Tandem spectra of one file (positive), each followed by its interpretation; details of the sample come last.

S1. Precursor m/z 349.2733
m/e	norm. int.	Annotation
69.0702	3.7	C5H9+
71.0858	3.7	C5H11+
81.0700	4.3	C6H9+
83.0857	2.6
89.0596	2.6
93.0700	2.4
95.0855	4.6	C7H11+
107.0856	3.2	C8H11+
109.0649	3.5	C7H9O+
109.1014	2.3
119.0854	2.7	C9H11+
121.1012	3.2	C9H13+
123.0805	21.7	C8H11O+
124.0840	2.7
133.1013	2.6
137.0963	2.1
147.1169	2.3
149.1324	2.1
151.0966	3.2
179.1431	65.7	C12H19O+
180.1465	9.4
193.1584	2.0
293.2103	13.6	C18H29O3+ loss of C4H8
294.2139	3.8
331.2631	5.5	C22H35O2+ loss of H2O
349.2738	100.0	C22H37O3+ precursor
What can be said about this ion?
Composition C22H37O3+; not identified further. Eluted at 5.7 min.

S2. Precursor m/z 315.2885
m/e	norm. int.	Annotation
55.0551	20.4	C4H7+
57.0703	66.0	C4H9+
67.0546	31.3	C5H7+
69.0702	77.8	C5H9+
71.0858	54.8	C5H11+
81.0701	67.2	C6H9+
83.0856	82.4	C6H11+
85.1015	25.9	C6H13+
93.0699	29.5	C7H9+
95.0855	80.3	C7H11+
97.0657	22.0	C6H9O+
97.1012	100.0	C7H13+
107.0855	46.3	C8H11+
109.1013	50.1	C8H13+
111.0818	18.8
111.1170	47.8	C8H15+
121.1013	70.0	C9H13+
123.1171	31.0	C9H15+
125.0979	26.9
135.1170	73.2	C10H15+
149.1327	59.1	C11H17+
163.1480	33.3	C12H19+
187.1152	18.3
247.2415	98.1	C18H31+ loss of CH8O3
248.2491	23.1
265.2523	73.2	C18H33O+ loss of CH6O2
266.2597	20.4
297.2828	28.0
Which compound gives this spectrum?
C19H39O3+; most likely C19H38O3 as [M+H]+. No structure assigned. Likely class: Fatty Acyls. Eluted at 5.7 min.

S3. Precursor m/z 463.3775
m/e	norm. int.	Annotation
57.0703	4.7	C4H9+
69.0702	15.2	C5H9+
81.0700	5.7	C6H9+
83.0856	8.9	C6H11+
95.0855	5.3	C7H11+
97.1012	5.8	C7H13+
109.1012	3.5
111.1168	3.3
149.0962	6.7	C10H13O+
163.1117	5.1	C11H15O+
164.0832	6.6
165.0910	100.0	C10H13O2+
166.0943	15.4
177.0910	5.5	C11H13O2+
191.1067	5.6	C12H15O2+
203.1069	5.7	C13H15O2+
205.1225	12.8	C13H17O2+
388.2969	4.8
426.3485	5.0
427.3560	18.4	C29H47O2+ loss of 2 H2O
428.3613	9.2
444.3602	3.3
What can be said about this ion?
Composition C29H51O4+; not identified further. Likely class: Prenol lipids. Eluted at 5.8 min.

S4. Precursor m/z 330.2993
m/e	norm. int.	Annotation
57.0703	45.9	C4H9+
67.0551	22.9	C5H7+
69.0701	40.7	C5H9+
71.0858	41.9	C5H11+
81.0700	59.9	C6H9+
83.0856	51.3	C6H11+
95.0855	44.5	C7H11+
97.1011	45.5	C7H13+
107.0857	23.6	C8H11+
109.1025	38.5
111.1183	25.7
119.0858	19.4	C9H11+
121.1013	28.2	C9H13+
123.1184	30.0
133.1030	26.6
135.1171	18.9	C10H15+
141.1276	51.4	C9H17O+
147.1170	23.1	C11H15+
149.1325	18.0	C11H17+
161.1322	21.1	C12H17+
175.1511	14.0
245.2264	23.4	C18H29+ loss of CH11NO3
253.2516	18.3	C17H33O+ loss of C2H7NO2
263.2365	26.2	C18H31O+ loss of CH9NO2
281.2513	17.2
299.2573	100.0	C18H35O3+ loss of CH5N
300.2658	22.7
313.2782	15.0
Annotation?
C19H40NO3+; most likely C19H36O3 as [M+NH4]+. No structure assigned. Eluted at 5.8 min.

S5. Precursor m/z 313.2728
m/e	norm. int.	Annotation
55.0551	21.7	C4H7+
57.0704	91.0	C4H9+
67.0546	36.5	C5H7+
69.0702	63.1	C5H9+
71.0858	80.4	C5H11+
81.0700	100.0	C6H9+
83.0856	72.5	C6H11+
93.0704	13.1	C7H9+
95.0855	66.2	C7H11+
97.1012	85.0	C7H13+
107.0855	34.8	C8H11+
109.1025	43.7
111.1182	46.8
121.1025	16.2
123.1168	55.2	C9H15+
125.1338	21.8
133.1029	27.6
135.1186	19.7
141.1275	75.9	C9H17O+
147.1188	18.9
149.1345	16.6
163.1496	10.3
165.1291	9.8
245.2300	29.0
263.2411	25.0
281.2513	18.5
299.2571	58.0	C18H35O3+ loss of CH2
300.2634	16.9
Best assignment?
Composition C19H37O3+; not identified further. Likely class: Fatty Acyls. Eluted at 5.8 min.

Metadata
Organism: Mus musculus
MS platform: Q-Exactive
Preparation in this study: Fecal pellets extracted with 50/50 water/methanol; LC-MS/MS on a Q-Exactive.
Sample: medium: high-fat diet; treatment: intermittent hypoxia (IHH); latitude and longitude as deposited: 32.84 N, 117.26 W; genotype: LDLR knockout; time: collection 3; cage: 10; extract: 50/50 water/methanol; dose: 4 weeks; setting: In chamber; material: feces
Project: Mouse Fecal Metabolites
MassIVE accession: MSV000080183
